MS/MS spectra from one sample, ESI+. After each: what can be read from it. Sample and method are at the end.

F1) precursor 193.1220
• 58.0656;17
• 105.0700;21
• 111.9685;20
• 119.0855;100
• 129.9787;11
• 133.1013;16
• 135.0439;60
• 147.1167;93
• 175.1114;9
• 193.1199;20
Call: The ion is C12H17O2+. Retention 4.6 min.

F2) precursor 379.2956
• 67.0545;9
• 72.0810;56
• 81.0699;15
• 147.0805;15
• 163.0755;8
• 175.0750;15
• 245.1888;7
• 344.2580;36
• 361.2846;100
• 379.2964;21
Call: C22H39N2O3+; most likely C22H38N2O3 as [M+H]+. No structure assigned. Retention 4.6 min.

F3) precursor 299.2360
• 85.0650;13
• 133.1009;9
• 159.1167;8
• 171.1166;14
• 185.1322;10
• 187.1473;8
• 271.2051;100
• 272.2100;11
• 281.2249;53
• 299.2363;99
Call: The ion is C21H31O+. Retention 4.6 min.
Ranked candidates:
- 0.36 5beta-pregnan-3,20-dione, CC(=O)C1CCC2C3CCC4CC(=O)CCC4(C)C3CCC12C as [M+H-H2O]+
- 0.04 CC1=CCC2=C3CCC4CC(=O)CCC4(C)C3CCC2(C)C1 as [M+H]+
- 0.04 C=C=C1CCC2C3CC=C4CC(O)CCC4(C)C3CCC12C as [M+H]+
- 0.56 other

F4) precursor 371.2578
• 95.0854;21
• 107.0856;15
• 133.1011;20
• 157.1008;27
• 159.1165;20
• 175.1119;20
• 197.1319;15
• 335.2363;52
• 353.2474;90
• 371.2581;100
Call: The ion is C24H35O3+. Class: Steroids and steroid derivatives. Retention 4.8 min.

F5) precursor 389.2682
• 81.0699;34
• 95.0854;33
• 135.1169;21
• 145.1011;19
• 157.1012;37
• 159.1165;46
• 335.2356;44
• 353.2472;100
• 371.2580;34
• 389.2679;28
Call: The ion is C24H37O4+. Class: Steroids and steroid derivatives. Retention 4.8 min.
Ranked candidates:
- 0.30 CC(CCC(=O)O)C1CCC2C3C(=O)C(O)C4CC(O)CCC4(C)C3CCC12C as [M+H-H2O]+
- 0.07 9(11),(5beta)-Cholenic acid-3alpha-ol-12-one, CC(CCC(=O)O)C1CCC2C3CCC4CC(O)CCC4(C)C3=CC(=O)C12C as [M+H]+
- 0.05 3beta-Hydroxy-11-oxo-5beta-chol-8-en-24-oic Acid, CC(CCC(=O)O)C1CCC2C3=C(C(=O)CC21C)C1(C)CCC(O)CC1CC3 as [M+H]+
- 0.04 3,6-Diketocholanic acid, CC(CCC(=O)O)C1CCC2C3CC(=O)C4CC(=O)CCC4(C)C3CCC12C as [M+H]+
- 0.54 other

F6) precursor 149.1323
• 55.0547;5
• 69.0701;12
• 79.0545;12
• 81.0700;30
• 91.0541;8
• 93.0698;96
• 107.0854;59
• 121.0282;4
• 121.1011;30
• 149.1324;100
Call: The ion is C11H17+. Retention 4.9 min.

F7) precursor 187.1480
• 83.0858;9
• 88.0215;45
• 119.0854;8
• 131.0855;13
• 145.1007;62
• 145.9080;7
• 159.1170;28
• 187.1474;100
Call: The ion is C14H19+. Retention 5.0 min.

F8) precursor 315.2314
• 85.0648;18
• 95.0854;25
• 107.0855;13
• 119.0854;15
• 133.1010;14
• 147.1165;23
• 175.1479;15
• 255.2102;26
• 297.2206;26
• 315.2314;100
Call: The ion is C21H31O2+. Class: Steroids and steroid derivatives. Retention 5.0 min.

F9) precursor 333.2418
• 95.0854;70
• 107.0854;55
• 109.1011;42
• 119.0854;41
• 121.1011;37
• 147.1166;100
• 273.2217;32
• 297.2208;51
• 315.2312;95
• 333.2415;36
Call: C21H33O3+; most likely C21H32O3 as [M+H]+. No structure assigned. Retention 5.0 min.
Ranked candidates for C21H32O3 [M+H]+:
- 0.24 Alfaxalone, CC(=O)C1CCC2C3CCC4CC(O)CCC4(C)C3C(=O)CC12C
- 0.06 CC(=O)C1CCC2C3CCC4CCC(O)CC4(C)C3C(=O)CC12C
- 0.05 CC(=O)C1CCC2C3CCC4CCCC(O)C4(C)C3C(=O)CC12C
- 0.05 CC(=O)C1CCC2C3CCC4CC(O)C(=O)CC4(C)C3CCC12C
- 0.03 CC(=O)C1CCC2(C)C(CCC3C4CCC(=O)OC4(C)CCC32)C1 (in silico)
- 0.57 other

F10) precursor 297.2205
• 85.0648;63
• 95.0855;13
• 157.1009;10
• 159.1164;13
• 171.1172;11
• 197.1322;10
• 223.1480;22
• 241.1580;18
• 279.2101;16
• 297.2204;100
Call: The ion is C21H29O+. Retention 5.0 min.

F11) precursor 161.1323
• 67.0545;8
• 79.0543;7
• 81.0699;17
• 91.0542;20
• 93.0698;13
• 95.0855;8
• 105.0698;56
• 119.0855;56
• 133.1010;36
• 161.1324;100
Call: The ion is C12H17+. Retention 5.1 min.

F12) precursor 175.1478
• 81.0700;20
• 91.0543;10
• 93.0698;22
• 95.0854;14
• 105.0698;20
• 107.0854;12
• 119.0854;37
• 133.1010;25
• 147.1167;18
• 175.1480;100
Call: The ion is C13H19+. Retention 5.1 min.

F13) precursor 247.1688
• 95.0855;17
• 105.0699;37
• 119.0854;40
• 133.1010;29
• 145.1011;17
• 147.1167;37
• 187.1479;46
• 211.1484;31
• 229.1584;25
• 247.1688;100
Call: The ion is C16H23O2+. Retention 5.1 min.

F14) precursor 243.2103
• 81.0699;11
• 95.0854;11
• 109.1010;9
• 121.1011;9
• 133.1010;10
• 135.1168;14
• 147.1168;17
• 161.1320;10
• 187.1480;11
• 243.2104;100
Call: The ion is C18H27+. Retention 5.1 min.

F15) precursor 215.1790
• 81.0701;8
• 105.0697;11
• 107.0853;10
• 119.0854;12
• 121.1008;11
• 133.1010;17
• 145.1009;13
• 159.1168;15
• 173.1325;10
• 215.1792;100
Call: The ion is C16H23+. Retention 5.1 min.

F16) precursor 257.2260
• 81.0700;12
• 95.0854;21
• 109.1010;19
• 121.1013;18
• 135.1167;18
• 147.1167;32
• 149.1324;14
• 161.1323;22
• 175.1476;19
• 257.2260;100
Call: The ion is C19H29+. Class: Steroids and steroid derivatives. Retention 5.1 min.
Ranked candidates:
- 0.17 Androstane-3,17-diol, CC12CCC3C(CCC4CC(O)CCC43C)C1CCC2O as [M+H-2H2O]+
- 0.09 CC12CCCC1C1CC=C3CC(O)CCC3(C)C1CC2 as [M+H-H2O]+
- 0.09 CC12CCCC=C1CCC1C2CCC2(C)C(O)CCC12 as [M+H-H2O]+
- 0.65 other

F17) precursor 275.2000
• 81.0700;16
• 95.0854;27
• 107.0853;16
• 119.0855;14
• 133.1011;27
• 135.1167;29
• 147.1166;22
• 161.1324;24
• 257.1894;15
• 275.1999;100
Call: The ion is best explained as C18H27O2+. Retention 5.1 min.

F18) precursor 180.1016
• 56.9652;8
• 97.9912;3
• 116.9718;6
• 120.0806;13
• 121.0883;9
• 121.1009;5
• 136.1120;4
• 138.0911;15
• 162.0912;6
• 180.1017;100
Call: The ion is C10H14NO2+. Retention 5.1 min.

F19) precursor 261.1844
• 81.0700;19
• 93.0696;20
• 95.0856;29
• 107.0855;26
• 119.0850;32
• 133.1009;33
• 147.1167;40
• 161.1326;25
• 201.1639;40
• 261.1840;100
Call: The ion is C17H25O2+. Retention 5.1 min.

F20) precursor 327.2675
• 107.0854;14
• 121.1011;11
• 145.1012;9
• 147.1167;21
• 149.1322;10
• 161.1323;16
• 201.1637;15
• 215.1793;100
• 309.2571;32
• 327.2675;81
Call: The ion is C23H35O+. Class: Steroids and steroid derivatives. Retention 5.1 min.
Ranked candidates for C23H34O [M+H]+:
- 0.07 C=C1C=CCC23CCC4C(CCC5CC(O)CCC54C)C2CCC13
- 0.06 C#CC(C)C1CCC2C3CC=C4CC(O)CCC4(C)C3CCC12C
- 0.03 CC1CC(O)CC2CCC3=C4CCC5CCCCC5C4=CCC3C12
- 0.84 other

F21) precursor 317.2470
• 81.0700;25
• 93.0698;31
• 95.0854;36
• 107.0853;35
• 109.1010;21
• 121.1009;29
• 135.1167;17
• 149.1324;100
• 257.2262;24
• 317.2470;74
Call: The ion is C21H33O2+. Retention 5.3 min.

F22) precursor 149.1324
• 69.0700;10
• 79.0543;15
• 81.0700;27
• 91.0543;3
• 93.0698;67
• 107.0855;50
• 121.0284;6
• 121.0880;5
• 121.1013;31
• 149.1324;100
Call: The ion is C11H17+. Possibly an in-source product of F21. Retention 5.3 min.

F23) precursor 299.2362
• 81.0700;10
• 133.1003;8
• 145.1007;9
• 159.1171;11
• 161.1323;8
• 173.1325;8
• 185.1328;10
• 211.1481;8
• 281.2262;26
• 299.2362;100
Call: The ion is C21H31O+. Class: Steroids and steroid derivatives. Retention 5.3 min.
Ranked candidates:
- 0.35 pregnenolone, CC(=O)C1CCC2C3CC=C4CC(O)CCC4(C)C3CCC12C as [M+H-H2O]+
- 0.11 C=CC1CCC2(C)C(=CCC3C4CCC(=O)C4(C)CCC32)C1 as [M+H]+
- 0.10 C=C=C1CCC2C3CCC4CC(=O)CCC4(C)C3CCC12C as [M+H]+
- 0.09 CC1=CCC2=C3CCC4CC(=O)CCC4(C)C3CCC2(C)C1 as [M+H]+
- 0.07 CC(=O)C1CCC2C3C=CC4=CCCCC4(C)C3CCC12C as [M+H]+
- 0.28 other

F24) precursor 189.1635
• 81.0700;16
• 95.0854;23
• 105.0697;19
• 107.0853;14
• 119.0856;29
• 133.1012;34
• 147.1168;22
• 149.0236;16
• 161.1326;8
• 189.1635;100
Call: The ion is C14H21+. Retention 5.4 min.

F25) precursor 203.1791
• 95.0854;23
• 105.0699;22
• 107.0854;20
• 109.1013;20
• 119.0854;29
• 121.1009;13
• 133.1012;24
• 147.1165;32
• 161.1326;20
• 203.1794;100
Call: The ion is C15H23+. Retention 5.4 min.

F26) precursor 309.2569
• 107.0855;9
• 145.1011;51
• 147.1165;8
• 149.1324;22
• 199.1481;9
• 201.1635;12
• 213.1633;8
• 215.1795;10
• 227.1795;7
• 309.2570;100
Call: The ion is C23H33+. May be an in-source fragment. Retention 5.4 min.

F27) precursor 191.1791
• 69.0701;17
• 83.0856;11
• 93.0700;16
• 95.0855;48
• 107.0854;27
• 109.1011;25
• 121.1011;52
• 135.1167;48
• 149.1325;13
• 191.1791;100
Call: The ion is C14H23+. Retention 5.6 min.

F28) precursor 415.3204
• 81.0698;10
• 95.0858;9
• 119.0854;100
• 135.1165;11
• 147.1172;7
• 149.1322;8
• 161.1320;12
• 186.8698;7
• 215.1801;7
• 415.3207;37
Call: The ion is C27H43O3+. Retention 5.7 min.

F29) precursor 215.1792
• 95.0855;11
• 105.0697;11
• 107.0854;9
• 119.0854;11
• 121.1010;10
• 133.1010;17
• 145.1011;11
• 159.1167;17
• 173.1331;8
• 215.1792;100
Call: The ion is C16H23+. Retention 5.7 min.

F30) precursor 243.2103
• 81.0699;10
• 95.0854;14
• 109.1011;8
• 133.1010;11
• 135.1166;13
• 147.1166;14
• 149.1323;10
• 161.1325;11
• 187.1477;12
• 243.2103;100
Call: The ion is C18H27+. Retention 5.7 min.

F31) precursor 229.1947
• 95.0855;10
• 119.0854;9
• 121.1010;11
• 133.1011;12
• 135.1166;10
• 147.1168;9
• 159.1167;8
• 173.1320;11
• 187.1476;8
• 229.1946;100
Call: The ion is C17H25+. Retention 5.7 min.

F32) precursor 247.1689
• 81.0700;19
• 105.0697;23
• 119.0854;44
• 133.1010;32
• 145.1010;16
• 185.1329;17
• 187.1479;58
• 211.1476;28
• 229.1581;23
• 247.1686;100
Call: The ion is C16H23O2+. May be an in-source fragment. Retention 5.7 min.

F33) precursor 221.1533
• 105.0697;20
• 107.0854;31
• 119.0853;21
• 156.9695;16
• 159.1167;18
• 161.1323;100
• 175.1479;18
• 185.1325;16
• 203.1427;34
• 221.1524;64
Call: The ion is C14H21O2+. Retention 5.7 min.

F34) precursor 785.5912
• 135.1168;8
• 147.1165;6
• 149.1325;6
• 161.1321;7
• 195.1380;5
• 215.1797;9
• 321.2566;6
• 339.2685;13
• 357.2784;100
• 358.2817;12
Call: The ion is C48H81O8+. Class: Steroids and steroid derivatives. Retention 5.7 min.
Ranked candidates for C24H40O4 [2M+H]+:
- 0.30 Deoxycholic acid, CC(CCC(=O)O)C1CCC2C3CCC4CC(O)CCC4(C)C3CC(O)C12C
- 0.13 ChenoDeoxyCholic acid, CC(CCC(=O)O)C1CCC2C3C(O)CC4CC(O)CCC4(C)C3CCC12C
- 0.05 Hyodeoxycholic acid, CC(CCC(=O)O)C1CCC2C3CC(O)C4CC(O)CCC4(C)C3CCC12C
- 0.04 CC(CCC(=O)O)C1CCC2C3CCC4CC(O)CCC4(C)C3C(O)CC12C
- 0.03 1beta,3alpha-Dihydroxy-5beta-cholan-24-oic Acid, CC(CCC(=O)O)C1CCC2C3CCC4CC(O)CC(O)C4(C)C3CCC12C
- 0.45 other

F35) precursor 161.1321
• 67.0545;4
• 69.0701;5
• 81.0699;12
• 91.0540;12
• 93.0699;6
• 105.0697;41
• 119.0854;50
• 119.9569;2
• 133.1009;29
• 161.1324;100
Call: The ion is C12H17+. Retention 5.8 min.

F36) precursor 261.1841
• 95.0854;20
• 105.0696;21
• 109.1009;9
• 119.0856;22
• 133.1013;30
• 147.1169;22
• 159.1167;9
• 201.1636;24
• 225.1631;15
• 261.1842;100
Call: The ion is C17H25O2+. May be an in-source fragment. Retention 5.8 min.

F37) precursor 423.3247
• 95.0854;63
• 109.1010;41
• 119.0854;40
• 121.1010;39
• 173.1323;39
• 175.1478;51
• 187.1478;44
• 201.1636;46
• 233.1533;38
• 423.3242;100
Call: The ion is C29H43O2+. Retention 5.8 min.

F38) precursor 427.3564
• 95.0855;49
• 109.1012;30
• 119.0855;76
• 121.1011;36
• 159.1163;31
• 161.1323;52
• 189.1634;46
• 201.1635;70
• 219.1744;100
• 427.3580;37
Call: The ion is C29H47O2+. Class: Prenol lipids. Retention 5.9 min.

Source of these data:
Species: Rattus norvegicus
Instrument: Q Exactive
Method: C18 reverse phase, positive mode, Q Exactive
Material: cecum
Setting: site MI
Extract: 50% MeOH
Data set: CMI - SEED - Cecum Metabolomics
